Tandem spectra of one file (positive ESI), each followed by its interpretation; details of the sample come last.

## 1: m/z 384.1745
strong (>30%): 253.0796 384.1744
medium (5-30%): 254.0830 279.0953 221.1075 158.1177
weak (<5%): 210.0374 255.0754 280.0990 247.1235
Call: Putatively Quetiapine (C21H25N3O2S, [M+H]+): OCCOCCN1CCN(C2=Nc3ccccc3Sc3ccccc32)CC1. Retention 191 s.
Fragment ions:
158.1177 C8H16NO2+
210.0374 C13H8NS+ (piece *C1=Nc2ccccc2Sc2ccccc21)
221.1075 C15H13N2+ (loss of C6H13NO2S)
247.1235 C17H15N2+ (loss of C4H11NO2S)
253.0796 C15H13N2S+ (loss of C6H13NO2)
279.0953 C17H15N2S+ (loss of C4H11NO2)
384.1744 precursor

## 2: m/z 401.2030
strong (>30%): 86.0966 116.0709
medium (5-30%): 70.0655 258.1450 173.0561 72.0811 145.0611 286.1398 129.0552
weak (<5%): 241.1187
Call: C17H29N4O7+; most likely C17H28N4O7 as [M+H]+. No structure assigned. (p = 0.99). Retention 133 s.
Fragment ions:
70.0655 C4H8N+
72.0811 C4H10N+
86.0966 C5H12N+
116.0709 C5H10NO2+
129.0552 C6H9O3+
145.0611 C5H9N2O3+
173.0561 C6H9N2O4+
241.1187 C11H17N2O4+ (loss of C6H12N2O3)
258.1450 C11H20N3O4+ (loss of C6H9NO3)
286.1398 C12H20N3O5+ (loss of C5H9NO2)

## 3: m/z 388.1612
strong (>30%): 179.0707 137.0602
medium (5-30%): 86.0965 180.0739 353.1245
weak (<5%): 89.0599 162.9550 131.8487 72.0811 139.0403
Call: C17H26NO9+; most likely C17H22O9 as [M+NH4]+. No structure assigned. (p = 0.98). Retention 130 s.
Fragment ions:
89.0599 C4H9O2+
137.0602 C8H9O2+
179.0707 C10H11O3+
353.1245 C17H21O8+ (loss of H2O + NH3)

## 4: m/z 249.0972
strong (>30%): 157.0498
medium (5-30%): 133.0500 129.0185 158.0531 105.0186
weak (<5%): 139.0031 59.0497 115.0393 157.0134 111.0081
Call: C10H17O7+; most likely C10H16O7 as [M+H]+. No structure assigned. Likely class: Carboxylic acids and derivatives. (p = 0.98). Retention 162 s.
Fragment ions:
59.0497 C3H7O+ (loss of C7H10O6)
105.0186 C3H5O4+ (loss of C7H12O3)
129.0185 C5H5O4+ (loss of C5H12O3)
133.0500 C5H9O4+ (loss of C5H8O3)
157.0498 C7H9O4+ (loss of C3H8O3)
Structure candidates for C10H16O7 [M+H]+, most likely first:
5-ethoxy-3-ethoxycarbonyl-3-hydroxy-5-oxopentanoic acid, CCOC(=O)CC(O)(CC(=O)O)C(=O)OCC (0.18)
CCOC(=O)CC(O)(CC(=O)OCC)C(=O)O (0.16)
other (0.66)

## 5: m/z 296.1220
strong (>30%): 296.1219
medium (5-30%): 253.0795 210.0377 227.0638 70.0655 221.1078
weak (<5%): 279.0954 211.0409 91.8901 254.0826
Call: [M+H]+ of C17H17N3S; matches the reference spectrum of c1ccc2c(c1)N=C(N1CCNCC1)c1ccccc1S2. Retention 182 s.
Fragment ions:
70.0655 C4H8N+
210.0377 C13H8NS+ (piece *C1=Nc2ccccc2Sc2ccccc21)
221.1078 C15H13N2+ (loss of C2H5NS)
227.0638 C13H11N2S+ (loss of C4H7N)
253.0795 C15H13N2S+ (loss of C2H5N)
279.0954 C17H15N2S+ (loss of NH3)
296.1219 precursor

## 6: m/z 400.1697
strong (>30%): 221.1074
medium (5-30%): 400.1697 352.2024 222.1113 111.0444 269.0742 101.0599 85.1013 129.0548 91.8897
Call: [M+H]+ of C21H25N3O3S: Quetiapine Sulfoxide, [O-][S+]1c2ccccc2N=C(N2CCN(CCOCCO)CC2)c2ccccc21. (p = 0.92). Retention 172 s.
Fragment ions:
85.1013 C6H13+
101.0599 C5H9O2+
111.0444 C6H7O2+
129.0548 C6H9O3+
221.1074 C15H13N2+ (loss of C6H13NO3S)
269.0742 C15H13N2OS+ (loss of C6H13NO2)
352.2024 C21H26N3O2+ (loss of OS)
400.1697 precursor
Structure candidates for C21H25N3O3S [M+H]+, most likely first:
Quetiapine Sulfoxide, [O-][S+]1c2ccccc2N=C(N2CCN(CCOCCO)CC2)c2ccccc21 (0.92)
other (0.08)

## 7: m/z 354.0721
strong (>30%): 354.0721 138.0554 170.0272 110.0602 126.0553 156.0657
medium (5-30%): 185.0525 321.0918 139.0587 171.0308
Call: Formula C15H13F2N3O3S, ion [M+H]+. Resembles 4'-O-Demethyl pantoprazole sulfide (c1(=O)cc[nH]c(CSc2nc3ccc(OC(F)F)cc3[nH]2)c1OC) but not peak for peak; possibly an isomer. Retention 194 s.
Fragment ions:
110.0602 C6H8NO+
126.0553 C6H8NO2+
138.0554 C7H8NO2+
170.0272 C7H8NO2S+ (loss of C8H6F2N2O)
185.0525 C8H7F2N2O+ (loss of C7H7NO2S)
321.0918 C15H13F2N3O3+•
354.0721 precursor

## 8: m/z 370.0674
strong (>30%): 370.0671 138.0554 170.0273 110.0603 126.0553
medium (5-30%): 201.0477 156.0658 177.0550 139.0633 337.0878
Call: C15H14F2N3O4S+; most likely C15H13F2N3O4S as [M+H]+. No structure assigned. Likely class: Benzimidazoles. (p = 0.97). Retention 157 s.
Fragment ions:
110.0603 C6H8NO+
126.0553 C6H8NO2+
337.0878 C15H13F2N3O4+•
370.0671 precursor
Structure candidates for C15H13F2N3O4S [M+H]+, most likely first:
COc1c(CS(=O)c2nc3ccc(OC(F)F)cc3[nH]2)[nH]ccc1=O (0.30)
COc1c(CSc2nc3cc(O)c(OC(F)F)cc3[nH]2)[nH]ccc1=O (in silico) (0.03)
other (0.67)

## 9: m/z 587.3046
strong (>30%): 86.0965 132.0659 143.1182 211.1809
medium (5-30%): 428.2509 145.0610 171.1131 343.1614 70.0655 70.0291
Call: C25H43N6O10+; most likely C25H42N6O10 as [M+H]+. No structure assigned. (p = 0.94). Retention 148 s.
Fragment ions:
70.0291 C3H4NO+
70.0655 C4H8N+
86.0965 C5H12N+
132.0659 C5H10NO3+
143.1182 C7H15N2O+
145.0610 C5H9N2O3+
171.1131 C8H15N2O2+
211.1809 C12H23N2O+

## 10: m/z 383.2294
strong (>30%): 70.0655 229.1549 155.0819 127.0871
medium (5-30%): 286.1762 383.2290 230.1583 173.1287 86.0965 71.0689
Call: C18H31N4O5+; most likely C18H30N4O5 as [M+H]+. No structure assigned. (p = 0.98). Retention 125 s.
Fragment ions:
70.0655 C4H8N+
86.0965 C5H12N+
127.0871 C6H11N2O+
155.0819 C7H11N2O2+
173.1287 C8H17N2O2+
229.1549 C11H21N2O3+ (loss of C7H10N2O2)
286.1762 C13H24N3O4+ (loss of C5H7NO)
383.2290 precursor
Structure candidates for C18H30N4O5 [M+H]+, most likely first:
CCC(C)C(NC(=O)C1CCCN1C(=O)CNC(=O)C1CCCN1)C(=O)O (in silico) (0.13)
CC(C)CC(NC(=O)C1CCCN1C(=O)CNC(=O)C1CCCN1)C(=O)O (in silico) (0.05)
other (0.82)

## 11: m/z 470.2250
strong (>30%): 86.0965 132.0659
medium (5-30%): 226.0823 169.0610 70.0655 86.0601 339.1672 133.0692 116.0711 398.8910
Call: C20H32N5O8+; most likely C20H31N5O8 as [M+H]+. No structure assigned. (p = 0.95). Retention 137 s.
Fragment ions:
70.0655 C4H8N+
86.0601 C4H8NO+
86.0965 C5H12N+
116.0711 C5H10NO2+
132.0659 C5H10NO3+
169.0610 C7H9N2O3+
226.0823 C9H12N3O4+
339.1672 C15H23N4O5+ (loss of C5H9NO3)
Structure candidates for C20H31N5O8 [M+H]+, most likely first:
CC(C)CC(NC(=O)CNC(=O)CNC(=O)C1CCC(=O)N1)C(=O)N1CC(O)CC1C(=O)O (in silico) (0.14)
other (0.86)

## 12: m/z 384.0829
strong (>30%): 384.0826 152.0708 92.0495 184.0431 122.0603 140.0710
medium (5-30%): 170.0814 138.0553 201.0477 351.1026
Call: C16H16F2N3O4S+; most likely C16H15F2N3O4S as [M+H]+. No structure assigned. Likely class: Benzimidazoles. (p = 0.92). Retention 172 s.
Fragment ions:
92.0495 C6H6N+
122.0603 C7H8NO+
138.0553 C7H8NO2+
140.0710 C7H10NO2+
152.0708 C8H10NO2+
184.0431 C8H10NO2S+
384.0826 precursor
Structure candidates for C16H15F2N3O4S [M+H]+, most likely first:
COc1ccnc(CSn2cnc3c2CCC2=C3OC(F)(F)O2)c1OC (0.16)
COc1ccnc(CSc2nc3cc(OC(F)F)c(O)cc3[nH]2)c1OC (in silico) (0.09)
Pantoprazole, COc1ccnc(CS(=O)c2nc3cc(OC(F)F)ccc3[nH]2)c1OC (0.04)
other (0.71)

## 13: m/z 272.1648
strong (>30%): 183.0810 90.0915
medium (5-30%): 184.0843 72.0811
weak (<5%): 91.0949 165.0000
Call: C17H22NO2+; most likely C17H21NO2 as [M+H]+. No structure assigned. Likely class: Benzene and substituted derivatives. (p = 0.95). Retention 175 s.
Fragment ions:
72.0811 C4H10N+
90.0915 C4H12NO+ (loss of C13H10O)
183.0810 C13H11O+ (loss of C4H11NO)
Structure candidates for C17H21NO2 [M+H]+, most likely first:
CN(C)CCOC(c1ccccc1)c1ccccc1O (in silico) (0.17)
other (0.83)

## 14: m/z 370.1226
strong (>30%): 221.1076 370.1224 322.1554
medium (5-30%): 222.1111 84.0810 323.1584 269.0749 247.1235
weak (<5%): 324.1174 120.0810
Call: C19H20N3O3S+; most likely C19H19N3O3S as [M+H]+. No structure assigned. (p = 0.96). Retention 175 s.
Fragment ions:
84.0810 C5H10N+
221.1076 C15H13N2+ (loss of C4H7NO3S)
247.1235 C17H15N2+ (loss of C2H5NO3S)
269.0749 C15H13N2OS+ (loss of C4H7NO2)
322.1554 C19H20N3O2+ (loss of OS)
324.1174 C18H18N3OS+ (loss of CH2O2)
370.1224 precursor
Structure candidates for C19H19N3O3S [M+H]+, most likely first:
O=C(O)CN1CCN(C2=Nc3ccccc3S(=O)c3ccccc32)CC1 (in silico) (0.22)
other (0.78)

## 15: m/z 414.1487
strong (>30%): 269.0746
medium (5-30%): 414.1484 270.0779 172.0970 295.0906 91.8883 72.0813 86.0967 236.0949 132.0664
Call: C21H24N3O4S+; most likely C21H23N3O4S as [M+H]+. No structure assigned. Likely class: Benzothiazepines. (p = 0.91). Retention 135 s.
Fragment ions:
72.0813 C4H10N+
86.0967 C5H12N+
132.0664 C5H10NO3+
172.0970 C8H14NO3+
269.0746 C15H13N2OS+ (loss of C6H11NO3)
295.0906 C17H15N2OS+ (loss of C4H9NO3)
414.1484 precursor
Structure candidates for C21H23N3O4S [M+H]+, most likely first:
O=C(O)COCCN1CCN(C2=Nc3ccc(O)cc3Sc3ccccc32)CC1 (in silico) (0.07)
O=C(O)COCCN1CCN(C2=Nc3ccccc3Sc3ccc(O)cc32)CC1 (in silico) (0.03)
O=C(O)COCCN1CCN(C2=Nc3cccc(O)c3Sc3ccccc32)CC1 (in silico) (0.03)
other (0.87)

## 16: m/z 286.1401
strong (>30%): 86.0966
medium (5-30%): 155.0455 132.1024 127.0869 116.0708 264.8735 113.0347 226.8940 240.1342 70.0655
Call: C12H20N3O5+; most likely C12H19N3O5 as [M+H]+. No structure assigned. (p = 0.90). Retention 91 s.
Fragment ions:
70.0655 C4H8N+
86.0966 C5H12N+
113.0347 C4H5N2O2+ (loss of C8H15NO3)
116.0708 C5H10NO2+ (loss of C7H10N2O3)
127.0869 C6H11N2O+ (loss of C6H9NO4)
132.1024 C6H14NO2+ (loss of C6H6N2O3)
155.0455 C6H7N2O3+ (loss of C6H13NO2)
240.1342 C11H18N3O3+ (loss of CH2O2)
Structure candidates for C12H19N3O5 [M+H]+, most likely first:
CC(C)CC(NC(=O)CCC1NC(=O)NC1=O)C(=O)O (0.26)
other (0.74)

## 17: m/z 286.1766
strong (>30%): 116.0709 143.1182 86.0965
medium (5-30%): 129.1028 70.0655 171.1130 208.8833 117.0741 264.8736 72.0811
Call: C13H24N3O4+; most likely C13H23N3O4 as [M+H]+. No structure assigned. (p = 0.97). Retention 115 s.
Fragment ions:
70.0655 C4H8N+
72.0811 C4H10N+
86.0965 C5H12N+
116.0709 C5H10NO2+ (loss of C8H14N2O2)
129.1028 C6H13N2O+ (loss of C7H11NO3)
143.1182 C7H15N2O+ (loss of C6H9NO3)
171.1130 C8H15N2O2+ (loss of C5H9NO2)
Structure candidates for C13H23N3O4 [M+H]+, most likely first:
Gly-Ile-Pro, CCC(C)C(NC(=O)CN)C(=O)N1CCCC1C(=O)O (0.50)
Gly-Leu-Pro, CC(C)CC(NC(=O)CN)C(=O)N1CCCC1C(=O)O (0.07)
other (0.43)

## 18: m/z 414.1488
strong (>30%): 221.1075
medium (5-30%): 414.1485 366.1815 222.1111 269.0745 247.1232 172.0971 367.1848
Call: C21H24N3O4S+; most likely C21H23N3O4S as [M+H]+. No structure assigned. (p = 0.96). Retention 176 s.
Fragment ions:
172.0971 C8H14NO3+
221.1075 C15H13N2+ (loss of C6H11NO4S)
247.1232 C17H15N2+ (loss of C4H9NO4S)
269.0745 C15H13N2OS+ (loss of C6H11NO3)
366.1815 C21H24N3O3+ (loss of OS)
414.1485 precursor
Structure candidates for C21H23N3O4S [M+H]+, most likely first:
O=C(O)COCCN1CCN(C2=Nc3ccccc3S(=O)c3ccccc32)CC1 (in silico) (0.20)
other (0.80)

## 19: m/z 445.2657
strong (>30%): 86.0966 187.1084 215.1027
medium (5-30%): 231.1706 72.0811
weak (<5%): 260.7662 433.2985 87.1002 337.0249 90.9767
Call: C20H37N4O7+; most likely C20H36N4O7 as [M+H]+. No structure assigned. Likely class: Polypeptides. (p = 0.97). Retention 154 s.
Fragment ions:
72.0811 C4H10N+
86.0966 C5H12N+
187.1084 C8H15N2O3+
215.1027 C9H15N2O4+
231.1706 C11H23N2O3+
Structure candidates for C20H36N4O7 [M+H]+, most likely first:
CC(C)CC(NC(=O)C(NC(=O)C(N)CC(=O)O)C(C)C)C(=O)NC(C(=O)O)C(C)C (in silico) (0.16)
CCC(C)C(NC(=O)C(NC(=O)C(N)CC(=O)O)C(C)C)C(=O)NC(C(=O)O)C(C)C (in silico) (0.03)
other (0.81)

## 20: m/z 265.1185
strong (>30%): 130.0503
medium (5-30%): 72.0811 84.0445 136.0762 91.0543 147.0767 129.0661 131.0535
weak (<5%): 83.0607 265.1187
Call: C13H16N2O4, seen as [M+H]+. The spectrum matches Phenylacetylglutamine, NC(=O)CCC(NC(=O)Cc1ccccc1)C(=O)O (MSI level 2). Retention 117 s.
Fragment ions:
83.0607 C4H7N2+ (loss of C9H10O4)
84.0445 C4H6NO+ (loss of C9H11NO3)
91.0543 C7H7+ benzyl/tropylium
129.0661 C5H9N2O2+ (loss of C8H8O2)
130.0503 C5H8NO3+ (piece *C(CCC(N)=O)C(=O)O)
136.0762 C8H10NO+ (piece *NC(=O)Cc1ccccc1)
147.0767 C5H11N2O3+ (piece *NC(CCC(N)=O)C(=O)O)
265.1187 precursor

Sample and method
Sample origin: Homo sapiens
Instrument: Q Exactive
Preparation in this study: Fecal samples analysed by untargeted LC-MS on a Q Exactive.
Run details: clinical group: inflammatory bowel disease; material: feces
Dataset: IBD Stool Samples Metabolomics
Keywords: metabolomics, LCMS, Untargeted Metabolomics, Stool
